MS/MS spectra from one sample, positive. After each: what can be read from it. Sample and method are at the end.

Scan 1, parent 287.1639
93.0704,0.26 (C7H9+ (C11H14O3 lost))|95.0860,0.33 (C7H11+ (C11H12O3 lost))|107.0859,0.35 (C8H11+ (C10H12O3 lost))|109.1015,0.27 (C8H13+ (C10H10O3 lost))|115.0756,0.71 (C6H11O2+ (C12H12O lost))|131.0856,0.30|133.1012,0.37|159.1168,0.51 (C12H15+ (C6H8O3 lost))|161.0595,0.36 (C10H9O2+ (C8H14O lost))|171.1167,0.31 (C13H15+ (C5H8O3 lost))|177.0911,0.41 (C11H13O2+ (C7H10O lost))|177.1273,0.41 (C12H17O+ (C6H6O2 lost))|195.1379,0.42 (C12H19O2+ (C6H4O lost))|237.1478,0.57 (C14H21O3+ (C4H2 lost))|245.1534,0.29 (C16H21O2+ (C2H2O lost))|255.0948,0.29|269.1536,0.30 (C18H21O2+ (H2O lost))|287.1638,1.00 (precursor)
-> The ion is C18H23O3+. Retention 9.7 min.

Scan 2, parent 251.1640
107.0858,0.03|119.0856,0.03|121.1013,0.03|131.0855,0.10|145.1010,0.11|173.1323,0.46 (C13H17+ (C2H6O3 lost))|191.1069,0.03|191.1428,0.27 (C13H19O+ (C2H4O2 lost))|219.1377,1.00 (C14H19O2+ (CH4O lost))|251.1635,0.10 (precursor)
-> C15H23O3+; most likely C15H22O3 as [M+H]+. No structure assigned. Retention 9.7 min.
Candidates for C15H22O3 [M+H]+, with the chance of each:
C=C1C2CCC(C)(C)C1CCC(=O)C2C(=O)OC 0.06
3-(2-adamantyl)-2-(methoxymethyl)prop-2-enoic acid, COCC(=CC1C2CC3CC(C2)CC1C3)C(=O)O 0.04
other 0.90

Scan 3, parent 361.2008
93.0704,0.11 (C7H9+)|109.1015,0.13 (C8H13+)|119.0857,0.10 (C9H11+)|123.0806,0.12 (C8H11O+)|149.0597,0.17 (C9H9O2+)|151.0753,0.48 (C9H11O2+)|153.0546,1.00 (C8H9O3+)|163.0753,0.11 (C10H11O2+ (C11H18O3 lost))|189.1273,0.13 (C13H17O+ (C8H12O4 lost))|191.0702,0.19 (C11H11O3+ (C10H18O2 lost))|207.1377,0.29 (C13H19O2+ (C8H10O3 lost))|231.1014,0.24 (C14H15O3+ (C7H14O2 lost))|269.1534,0.10 (C18H21O2+ (C3H8O3 lost))|273.1119,0.29 (C16H17O4+ (C5H12O lost))|287.1640,0.14 (C18H23O3+ (C3H6O2 lost))|311.1639,0.12 (C20H23O3+ (CH6O2 lost))|329.1747,0.58 (C20H25O4+ (CH4O lost))|361.1999,0.62 (precursor)
-> The ion is C21H29O5+. Retention 9.7 min.

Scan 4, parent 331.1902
81.0705,0.41 (C6H9+)|91.0547,0.32 (C7H7+)|93.0704,0.39 (C7H9+)|95.0860,0.42 (C7H11+)|105.0702,0.38 (C8H9+)|107.0859,0.43 (C8H11+)|119.0857,0.43 (C9H11+)|121.1014,0.36|131.0856,0.41|133.1012,0.41|143.0855,0.37 (C11H11+ (C9H16O4 lost))|145.1012,0.38|149.0961,0.37 (C10H13O+ (C10H14O3 lost))|157.1011,0.40 (C12H13+ (C8H14O4 lost))|159.1169,0.32 (C12H15+ (C8H12O4 lost))|161.0961,0.35 (C11H13O+ (C9H14O3 lost))|313.1795,0.53 (C20H25O3+ (H2O lost))|331.1895,1.00 (precursor)
-> The ion is C20H27O4+. Retention 9.8 min.

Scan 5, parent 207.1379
81.0705,0.07 (C6H9+ (C7H10O2 lost))|85.0290,1.00 (C4H5O2+ (C9H14 lost))|91.0547,0.03|95.0860,0.03|105.0702,0.05 (C8H9+ (C5H10O2 lost))|107.0858,0.03|119.0857,0.06 (C9H11+ (C4H8O2 lost))|121.1013,0.03|123.1170,0.65 (C9H15+ (C4H4O2 lost))|133.1012,0.06|147.0804,0.04 (C10H11O+ (C3H8O lost))|147.1168,0.08 (C11H15+ (C2H4O2 lost))|149.0962,0.04|151.0753,0.03|161.1325,0.05 (C12H17+ (CH2O2 lost))|165.1274,0.05 (C11H17O+ (C2H2O lost))|189.1274,0.08 (C13H17O+ (H2O lost))|207.1379,0.19 (precursor)
-> The ion is C13H19O2+. Retention 9.8 min.
Candidates, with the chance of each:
CC(O)=CC(=O)C1=C(C)C=CCC1(C)C as [M+H]+ (in silico) 0.07
CC(=O)CC(=O)C1=C(C)CC(O)CC1(C)C as [M+H-H2O]+ 0.03
other 0.90

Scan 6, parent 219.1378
95.0860,0.15 (C7H11+ (C7H8O2 lost))|105.0702,0.11 (C8H9+ (C6H10O2 lost))|109.0652,0.15 (C7H9O+ (C7H10O lost))|117.0701,0.11 (C9H9+ (C5H10O2 lost))|119.0858,0.14 (C9H11+ (C5H8O2 lost))|121.1014,0.12|123.0806,0.16 (C8H11O+ (C6H8O lost))|131.0856,0.20|137.0961,0.14 (C9H13O+ (C5H6O lost))|145.1012,0.28|149.0961,0.11 (C10H13O+ (C4H6O lost))|159.0806,0.15 (C11H11O+ (C3H8O lost))|159.1168,0.22 (C12H15+ (C2H4O2 lost))|173.1325,0.36 (C13H17+ (CH2O2 lost))|177.1273,0.17 (C12H17O+ (C2H2O lost))|191.1431,0.18 (C13H19O+ (CO lost))|201.1274,0.17 (C14H17O+ (H2O lost))|219.1379,1.00 (precursor)
-> The ion is C14H19O2+. Possibly an in-source product of scan 2. Retention 9.8 min.

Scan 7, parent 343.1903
81.0705,0.38 (C6H9+)|93.0703,0.32 (C7H9+)|95.0860,0.33 (C7H11+)|107.0858,0.31 (C8H11+)|109.1015,0.26 (C8H13+)|111.0807,0.79 (C7H11O+)|119.0857,0.33 (C9H11+)|121.1013,0.26|133.1011,0.28|139.0753,0.99 (C8H11O2+)|145.1011,0.28|157.1012,0.43 (C12H13+ (C9H14O4 lost))|223.1483,0.25 (C17H19+ (C4H8O4 lost))|265.1583,0.32 (C19H21O+ (C2H6O3 lost))|269.1535,0.49 (C18H21O2+ (C3H6O2 lost))|283.1694,0.29 (C19H23O2+ (C2H4O2 lost))|311.1638,0.64 (C20H23O3+ (CH4O lost))|343.1898,1.00 (precursor)
-> The ion is C21H27O4+. Retention 9.8 min.

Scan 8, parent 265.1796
95.0860,0.25 (C7H11+ (C9H14O3 lost))|107.0859,0.27 (C8H11+ (C8H14O3 lost))|109.1015,0.24 (C8H13+ (C8H12O3 lost))|119.0857,0.23 (C9H11+ (C7H14O3 lost))|121.1014,0.36|131.0857,0.27|145.1011,0.34|149.0961,0.24 (C10H13O+ (C6H12O2 lost))|159.1167,0.25 (C12H15+ (C4H10O3 lost))|173.1324,0.31 (C13H17+ (C3H8O3 lost))|187.1481,0.40|191.1065,0.25 (C12H15O2+ (C4H10O lost))|191.1430,0.29 (C13H19O+ (C3H6O2 lost))|205.1222,0.33 (C13H17O2+ (C3H8O lost))|205.1586,0.36 (C14H21O+ (C2H4O2 lost))|233.1534,0.68|247.1694,0.26 (C16H23O2+ (H2O lost))|265.1799,1.00 (precursor)
-> Level 3: related to the [M+H-H2O]+ ion of Walleminone, C=C1CC(O)C(O)C(C)C(=O)CC2C1CC2(C)C, with +CH2O (+30.0106 Da). Ion formula C16H25O3+. The formula is firmer than the structure. Retention 9.8 min.

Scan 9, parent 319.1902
81.0704,0.44 (C6H9+)|93.0703,0.43 (C7H9+)|95.0860,0.42 (C7H11+)|105.0702,0.39 (C8H9+)|107.0859,0.56 (C8H11+)|109.1015,0.44 (C8H13+)|119.0857,0.39 (C9H11+)|121.0649,0.51 (C8H9O+ (C11H18O3 lost))|121.1013,0.36|133.1012,0.37|135.0804,0.64|149.0961,0.39 (C10H13O+ (C9H14O3 lost))|153.0909,0.33 (C9H13O2+ (C10H14O2 lost))|165.0101,0.34|181.0859,0.43 (C10H13O3+ (C9H14O lost))|287.1641,0.38 (C18H23O3+ (CH4O lost))|301.1797,0.35 (C19H25O3+ (H2O lost))|319.1890,1.00 (precursor)
-> The ion is C19H27O4+. Retention 9.8 min.

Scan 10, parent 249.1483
93.0704,0.21 (C7H9+ (C8H12O3 lost))|95.0860,0.21 (C7H11+ (C8H10O3 lost))|105.0703,0.24 (C8H9+ (C7H12O3 lost))|107.0859,0.28 (C8H11+ (C7H10O3 lost))|119.0858,0.35 (C9H11+ (C6H10O3 lost))|121.1014,0.58|133.1013,0.33|147.1169,0.28 (C11H15+ (C4H6O3 lost))|157.1012,0.22 (C12H13+ (C3H8O3 lost))|163.1117,0.22 (C11H15O+ (C4H6O2 lost))|171.1169,0.33 (C13H15+ (C2H6O3 lost))|175.1118,0.31 (C12H15O+ (C3H6O2 lost))|175.1481,0.27 (C13H19+ (C2H2O3 lost))|181.1223,0.24 (C11H17O2+ (C4H4O lost))|189.1276,0.87 (C13H17O+ (C2H4O2 lost))|217.1225,0.58 (C14H17O2+ (CH4O lost))|231.1380,0.58 (C15H19O2+ (H2O lost))|249.1487,1.00 (precursor)
-> The ion is C15H21O3+. Retention 9.8 min.

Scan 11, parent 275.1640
105.0702,0.18 (C8H9+ (C9H14O3 lost))|107.0858,0.18 (C8H11+ (C9H12O3 lost))|119.0857,0.21 (C9H11+ (C8H12O3 lost))|131.0855,0.19|133.1012,0.17|149.0960,0.25 (C10H13O+ (C7H10O2 lost))|155.0854,0.20 (C12H11+ (C5H12O3 lost))|159.0804,0.22 (C11H11O+ (C6H12O2 lost))|161.0960,0.56 (C11H13O+ (C6H10O2 lost))|173.0960,0.18 (C12H13O+ (C5H10O2 lost))|173.1323,0.17 (C13H17+ (C4H6O3 lost))|183.1167,0.28 (C14H15+ (C3H8O3 lost))|197.1324,0.35 (C15H17+ (C2H6O3 lost))|201.1273,0.23 (C14H17O+ (C3H6O2 lost))|215.1429,0.45 (C15H19O+ (C2H4O2 lost))|225.1271,0.32 (C16H17O+ (CH6O2 lost))|243.1377,1.00 (C16H19O2+ (CH4O lost))|275.1637,0.55 (precursor)
-> The ion is C17H23O3+. Retention 9.8 min.

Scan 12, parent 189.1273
105.0702,0.03 (C8H9+ (C5H8O lost))|119.0493,0.11 (C8H7O+ (C5H10 lost))|119.0857,0.05 (C9H11+ (C4H6O lost))|133.1012,0.03|143.0855,0.04 (C11H11+ (C2H6O lost))|145.1011,0.12|147.0803,0.05 (C10H11O+ (C3H6 lost))|147.1167,0.04 (C11H15+ (C2H2O lost))|156.0933,0.28 (C12H12+•)|159.1167,0.16 (C12H15+ (CH2O lost))|171.1167,0.71 (C13H15+ (H2O lost))|174.1037,0.04|189.1272,1.00 (precursor)
-> The ion is C13H17O+. Retention 9.8 min.

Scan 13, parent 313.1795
81.0704,0.37 (C6H9+)|93.0704,0.36 (C7H9+)|95.0860,0.39 (C7H11+)|105.0703,0.40 (C8H9+)|107.0859,0.36 (C8H11+)|109.1015,0.29 (C8H13+)|119.0857,0.52 (C9H11+ (C11H14O3 lost))|121.1014,0.35|123.0442,0.53 (C7H7O2+ (C13H18O lost))|133.1013,0.38|137.0961,0.42 (C9H13O+ (C11H12O2 lost))|145.1011,0.30|147.0805,0.32 (C10H11O+ (C10H14O2 lost))|149.0961,0.39 (C10H13O+ (C10H12O2 lost))|157.1011,0.31 (C12H13+ (C8H12O3 lost))|211.1118,0.37 (C15H15O+ (C5H10O2 lost))|295.1678,0.43|313.1800,1.00 (precursor)
-> The ion is C20H25O3+. Retention 9.8 min.

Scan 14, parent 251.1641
81.0705,0.14 (C6H9+ (C9H14O3 lost))|93.0704,0.11 (C7H9+ (C8H14O3 lost))|95.0860,0.20 (C7H11+ (C8H12O3 lost))|107.0858,0.14 (C8H11+ (C7H12O3 lost))|109.1014,0.14 (C8H13+ (C7H10O3 lost))|115.0392,0.15|121.1014,0.23|131.0856,0.17|145.1012,0.17|159.1168,0.12 (C12H15+ (C3H8O3 lost))|163.0753,0.11 (C10H11O2+ (C5H12O lost))|173.1325,0.48 (C13H17+ (C2H6O3 lost))|191.1068,0.13 (C12H15O2+ (C3H8O lost))|191.1430,0.62 (C13H19O+ (C2H4O2 lost))|219.1031,0.29|219.1378,1.00 (C14H19O2+ (CH4O lost))|233.1536,0.14 (C15H21O2+ (H2O lost))|251.1636,0.45 (precursor)
-> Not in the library, but it fragments like Methyl jasmonate (CCC=CCC1C(=O)CCC1CC(=O)OC) offset by +26.0157 = +C2H2. So [M+H]+ of C15H22O3. Treat the relationship as a lead only. Retention 9.8 min.

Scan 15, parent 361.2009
81.0705,0.26 (C6H9+)|93.0704,0.26 (C7H9+)|105.0702,0.27 (C8H9+)|107.0859,0.27 (C8H11+)|119.0857,0.32 (C9H11+)|133.1012,0.25|145.1012,0.24|149.0597,0.25 (C9H9O2+)|151.0753,0.39 (C9H11O2+)|153.0546,1.00 (C8H9O3+)|157.1011,0.32 (C12H13+)|191.0703,0.27 (C11H11O3+ (C10H18O2 lost))|269.1537,0.28 (C18H21O2+ (C3H8O3 lost))|283.1693,0.36 (C19H23O2+ (C2H6O3 lost))|294.1564,0.56|311.1642,0.40 (C20H23O3+ (CH6O2 lost))|329.1749,0.36 (C20H25O4+ (CH4O lost))|361.1994,0.80 (precursor)
-> The ion is C21H29O5+. Retention 9.8 min.

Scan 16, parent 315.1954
105.0702,0.21 (C8H9+)|131.0856,0.25|133.1012,0.27|143.0491,0.34 (C10H7O+ (C10H20O2 lost))|149.0960,0.34 (C10H13O+ (C10H14O2 lost))|153.0546,0.23 (C8H9O3+ (C12H18 lost))|157.0648,0.35 (C11H9O+ (C9H18O2 lost))|157.1010,0.21 (C12H13+ (C8H14O3 lost))|159.0804,0.30 (C11H11O+ (C9H16O2 lost))|171.0803,0.22 (C12H11O+ (C8H16O2 lost))|185.0596,1.00 (C12H9O2+ (C8H18O lost))|199.0752,0.40 (C13H11O2+ (C7H16O lost))|213.1273,0.21 (C15H17O+ (C5H10O2 lost))|217.0857,0.23 (C13H13O3+ (C7H14 lost))|241.1221,0.26 (C16H17O2+ (C4H10O lost))|259.0963,0.47|297.1845,0.22 (C20H25O2+ (H2O lost))|315.1948,0.45 (precursor)
-> The ion is C20H27O3+. Retention 9.9 min.

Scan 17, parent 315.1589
105.0702,0.23 (C8H9+)|119.0857,0.22 (C9H11+ (C10H12O4 lost))|131.0856,0.29|133.1012,0.29|143.0491,0.33 (C10H7O+ (C9H16O3 lost))|149.0961,0.35 (C10H13O+ (C9H10O3 lost))|153.0546,0.23 (C8H9O3+ (C11H14O lost))|157.0648,0.35 (C11H9O+ (C8H14O3 lost))|157.1010,0.28 (C12H13+ (C7H10O4 lost))|159.0804,0.33 (C11H11O+ (C8H12O3 lost))|171.0804,0.23 (C12H11O+ (C7H12O3 lost))|185.0596,1.00 (C12H9O2+ (C7H14O2 lost))|199.0752,0.41 (C13H11O2+ (C6H12O2 lost))|217.0857,0.25 (C13H13O3+ (C6H10O lost))|241.1221,0.26 (C16H17O2+ (C3H6O2 lost))|259.0963,0.49 (C15H15O4+ (C4H8 lost))|297.1847,0.22|315.1585,0.95 (precursor)
-> The ion is C19H23O4+. Retention 9.9 min.

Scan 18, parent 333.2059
81.0704,0.09 (C6H9+)|91.0547,0.07 (C7H7+)|93.0704,0.08 (C7H9+)|95.0860,0.07 (C7H11+)|105.0702,0.10 (C8H9+)|107.0495,0.08 (C7H7O+)|107.0859,0.09 (C8H11+)|109.0651,0.07 (C7H9O+)|119.0857,0.12 (C9H11+)|131.0857,0.08|133.1012,0.11|145.1011,0.08|165.0546,1.00 (C9H9O3+ (C11H20O lost))|173.0961,0.09 (C12H13O+ (C8H16O3 lost))|175.1116,0.08 (C12H15O+ (C8H14O3 lost))|269.1536,0.11 (C18H21O2+ (C2H8O2 lost))|301.1797,0.10 (C19H25O3+ (CH4O lost))|333.2054,0.13 (precursor)
-> C20H29O4+; most likely C20H28O4 as [M+H]+. No structure assigned. Retention 9.9 min.

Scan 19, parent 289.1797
81.0704,0.36 (C6H9+)|93.0704,0.32 (C7H9+ (C11H16O3 lost))|95.0860,0.35 (C7H11+ (C11H14O3 lost))|105.0702,0.32 (C8H9+ (C10H16O3 lost))|107.0858,0.30 (C8H11+ (C10H14O3 lost))|109.0651,0.35 (C7H9O+ (C11H16O2 lost))|109.1014,0.27 (C8H13+ (C10H12O3 lost))|119.0857,0.39 (C9H11+ (C9H14O3 lost))|131.0856,0.31|133.1012,0.31|145.1012,0.36|173.0961,0.29 (C12H13O+ (C6H12O2 lost))|215.1069,0.30 (C14H15O2+ (C4H10O lost))|229.1223,0.32 (C15H17O2+ (C3H8O lost))|229.1585,0.30|243.1741,0.30 (C17H23O+ (CH2O2 lost))|271.1694,0.65 (C18H23O2+ (H2O lost))|289.1795,1.00 (precursor)
-> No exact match. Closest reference: 8-[3-oxo-2-[(E)-pent-2-enyl]cyclopenten-1-yl]octanoic acid, CCC=CCC1=C(CCCCCCCC(=O)O)CCC1=O ([M+H]+ 293.2111), shifted by -4.0313 (-H4). That gives C18H24O3 ([M+H]+). Most simply four fewer hydrogens (two more double bonds or rings), position undetermined. The link is tentative. Retention 9.9 min.

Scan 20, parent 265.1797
95.0860,0.03|107.0858,0.04 (C8H11+ (C8H14O3 lost))|121.1013,0.04|131.0855,0.05|135.0804,0.04|145.1010,0.09|149.0960,0.04|159.1167,0.06 (C12H15+ (C4H10O3 lost))|163.1116,0.06 (C11H15O+ (C5H10O2 lost))|187.1480,0.20 (C14H19+ (C2H6O3 lost))|191.1065,1.00 (C12H15O2+ (C4H10O lost))|191.1427,0.04 (C13H19O+ (C3H6O2 lost))|205.1223,0.08 (C13H17O2+ (C3H8O lost))|205.1585,0.07 (C14H21O+ (C2H4O2 lost))|233.1180,0.07|233.1533,0.22 (C15H21O2+ (CH4O lost))|251.1275,0.04|265.1795,0.09 (precursor)
-> The ion is C16H25O3+. Retention 9.9 min.

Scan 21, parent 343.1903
81.0704,0.40 (C6H9+)|93.0703,0.37 (C7H9+)|95.0860,0.31 (C7H11+)|107.0858,0.30 (C8H11+)|119.0857,0.38 (C9H11+)|133.1012,0.46|149.0597,1.00 (C9H9O2+ (C12H18O2 lost))|157.1011,0.68 (C12H13+ (C9H14O4 lost))|163.0753,0.53 (C10H11O2+ (C11H16O2 lost))|191.0703,0.99 (C11H11O3+ (C10H16O lost))|199.1117,0.31 (C14H15O+ (C7H12O3 lost))|223.1480,0.31 (C17H19+ (C4H8O4 lost))|265.1584,0.42 (C19H21O+ (C2H6O3 lost))|269.1534,0.82 (C18H21O2+ (C3H6O2 lost))|283.1695,0.44 (C19H23O2+ (C2H4O2 lost))|293.1525,0.49|311.1636,0.86 (C20H23O3+ (CH4O lost))|343.1895,0.92 (precursor)
-> The ion is C21H27O4+. Retention 9.9 min.

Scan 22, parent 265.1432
107.0858,0.05 (C8H11+ (C7H10O4 lost))|119.0857,0.04|121.1013,0.04|131.0856,0.05|135.0805,0.04|145.1011,0.10|149.0960,0.05 (C10H13O+ (C5H8O3 lost))|159.1168,0.06 (C12H15+ (C3H6O4 lost))|163.1117,0.06 (C11H15O+ (C4H6O3 lost))|173.1324,0.04|187.1481,0.20 (C14H19+ (CH2O4 lost))|191.1065,1.00 (C12H15O2+ (C3H6O2 lost))|205.1223,0.08 (C13H17O2+ (C2H4O2 lost))|205.1586,0.08|233.1180,0.07 (C14H17O3+ (CH4O lost))|233.1534,0.25|251.1274,0.04 (C14H19O4+ (CH2 lost))|265.1434,0.05 (precursor)
-> C15H21O4+; most likely C15H20O4 as [M+H]+. No structure assigned. Retention 9.9 min.

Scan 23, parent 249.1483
105.0702,0.19 (C8H9+ (C7H12O3 lost))|107.0859,0.16 (C8H11+ (C7H10O3 lost))|119.0857,0.25 (C9H11+ (C6H10O3 lost))|121.1014,0.22|133.1012,0.20|143.0856,0.14 (C11H11+ (C4H10O3 lost))|145.1012,0.15|147.0805,0.16 (C10H11O+ (C5H10O2 lost))|147.1169,0.19 (C11H15+ (C4H6O3 lost))|157.1013,0.14 (C12H13+ (C3H8O3 lost))|171.1168,0.26 (C13H15+ (C2H6O3 lost))|175.1118,0.20 (C12H15O+ (C3H6O2 lost))|175.1481,0.15 (C13H19+ (C2H2O3 lost))|189.1273,1.00 (C13H17O+ (C2H4O2 lost))|199.1116,0.16 (C14H15O+ (CH6O2 lost))|217.1223,0.78 (C14H17O2+ (CH4O lost))|231.1379,0.21 (C15H19O2+ (H2O lost))|249.1484,0.53 (precursor)
-> The ion is C15H21O3+. Retention 9.9 min.

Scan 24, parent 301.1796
81.0705,0.45 (C6H9+)|93.0704,0.41 (C7H9+)|95.0860,0.46 (C7H11+)|104.0710,0.35|105.0696,0.33 (C8H9+ (C11H16O3 lost))|107.0858,0.38 (C8H11+ (C11H14O3 lost))|109.1015,0.35 (C8H13+ (C11H12O3 lost))|119.0857,0.43 (C9H11+ (C10H14O3 lost))|121.1014,0.35|131.0856,0.36|133.1013,0.57|145.1013,0.37|157.1012,0.45 (C12H13+ (C7H12O3 lost))|173.1325,0.36 (C13H17+ (C6H8O3 lost))|241.1586,0.33 (C17H21O+ (C2H4O2 lost))|269.1535,0.34 (C18H21O2+ (CH4O lost))|283.1690,0.43 (C19H23O2+ (H2O lost))|301.1795,1.00 (precursor)
-> The ion is C19H25O3+. Retention 9.9 min.

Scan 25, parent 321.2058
81.0705,0.36 (C6H9+)|91.0548,0.27 (C7H7+)|93.0704,0.36 (C7H9+)|95.0860,0.39 (C7H11+)|105.0703,0.38 (C8H9+)|107.0859,0.42 (C8H11+)|109.0652,0.28 (C7H9O+)|109.1016,0.32 (C8H13+)|119.0858,0.38 (C9H11+)|121.1014,0.33|131.0856,0.34|133.1013,0.34|143.0856,0.27 (C11H11+ (C8H18O4 lost))|145.1012,0.38|191.1431,0.37 (C13H19O+ (C6H10O3 lost))|219.1378,0.71 (C14H19O2+ (C5H10O2 lost))|289.1800,0.42 (C18H25O3+ (CH4O lost))|321.2057,1.00 (precursor)
-> The ion is C19H29O4+. Retention 9.9 min.

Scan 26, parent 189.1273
105.0702,0.04 (C8H9+ (C5H8O lost))|119.0493,0.06 (C8H7O+ (C5H10 lost))|119.0856,0.06 (C9H11+ (C4H6O lost))|129.0699,0.02|131.0856,0.02|133.1012,0.05|143.0855,0.05 (C11H11+ (C2H6O lost))|145.1011,0.12|147.0803,0.06 (C10H11O+ (C3H6 lost))|147.1167,0.05 (C11H15+ (C2H2O lost))|156.0933,0.29 (C12H12+•)|159.1167,0.16 (C12H15+ (CH2O lost))|171.1167,0.72 (C13H15+ (H2O lost))|174.1038,0.05|189.1272,1.00 (precursor)
-> The ion is C13H17O+. Retention 9.9 min.

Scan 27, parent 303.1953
81.0704,0.10 (C6H9+)|93.0703,0.09 (C7H9+)|95.0496,0.09 (C6H7O+)|95.0859,0.14 (C7H11+)|105.0702,0.08 (C8H9+ (C11H18O3 lost))|107.0858,0.11 (C8H11+ (C11H16O3 lost))|119.0857,0.12 (C9H11+ (C10H16O3 lost))|123.0806,0.19 (C8H11O+ (C11H16O2 lost))|133.1012,0.15|145.1011,0.08|151.0753,0.27 (C9H11O2+ (C10H16O lost))|161.0960,0.10 (C11H13O+ (C8H14O2 lost))|179.1066,0.08 (C11H15O2+ (C8H12O lost))|189.1272,0.12 (C13H17O+ (C6H10O2 lost))|207.1376,0.14 (C13H19O2+ (C6H8O lost))|243.1375,0.10 (C16H19O2+ (C3H8O lost))|285.1842,0.10 (C19H25O2+ (H2O lost))|303.1947,1.00 (precursor)
-> The ion is C19H27O3+. Retention 9.9 min.

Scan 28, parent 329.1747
81.0705,0.21 (C6H9+)|93.0704,0.19 (C7H9+)|95.0860,0.20 (C7H11+)|105.0702,0.18 (C8H9+)|107.0858,0.18 (C8H11+)|109.1015,0.15 (C8H13+)|119.0857,0.20 (C9H11+)|121.1013,0.15|131.0857,0.17|133.1012,0.18|145.1011,0.20|157.1012,0.18 (C12H13+ (C8H12O4 lost))|268.2633,0.25|269.1535,0.69 (C18H21O2+ (C2H4O2 lost))|283.1693,0.29 (C19H23O2+ (CH2O2 lost))|293.1531,0.22 (C20H21O2+ (2 H2O lost))|311.1643,1.00 (C20H23O3+ (H2O lost))|329.1743,0.50 (precursor)
-> The ion is C20H25O4+. Retention 9.9 min.

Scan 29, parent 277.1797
81.0705,0.15 (C6H9+ (C11H16O3 lost))|95.0859,0.07 (C7H11+ (C10H14O3 lost))|107.0858,0.06 (C8H11+ (C9H14O3 lost))|109.0651,0.09 (C7H9O+ (C10H16O2 lost))|111.0443,0.13 (C6H7O2+ (C11H18O lost))|119.0857,0.07 (C9H11+ (C8H14O3 lost))|121.1013,0.06|133.1012,0.09|137.0597,1.00 (C8H9O2+ (C9H16O lost))|147.1167,0.08 (C11H15+ (C6H10O3 lost))|149.0960,0.07 (C10H13O+ (C7H12O2 lost))|157.1012,0.07 (C12H13+ (C5H12O3 lost))|161.0961,0.11 (C11H13O+ (C6H12O2 lost))|175.1117,0.08 (C12H15O+ (C5H10O2 lost))|203.1792,0.06 (C15H23+ (C2H2O3 lost))|231.1742,0.09 (C16H23O+ (CH2O2 lost))|245.1531,0.10 (C16H21O2+ (CH4O lost))|277.1792,0.18 (precursor)
-> The ion is C17H25O3+. Retention 9.9 min.

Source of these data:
Source given for the study: environmental samples
Mass spectrometer: Q Exactive
Study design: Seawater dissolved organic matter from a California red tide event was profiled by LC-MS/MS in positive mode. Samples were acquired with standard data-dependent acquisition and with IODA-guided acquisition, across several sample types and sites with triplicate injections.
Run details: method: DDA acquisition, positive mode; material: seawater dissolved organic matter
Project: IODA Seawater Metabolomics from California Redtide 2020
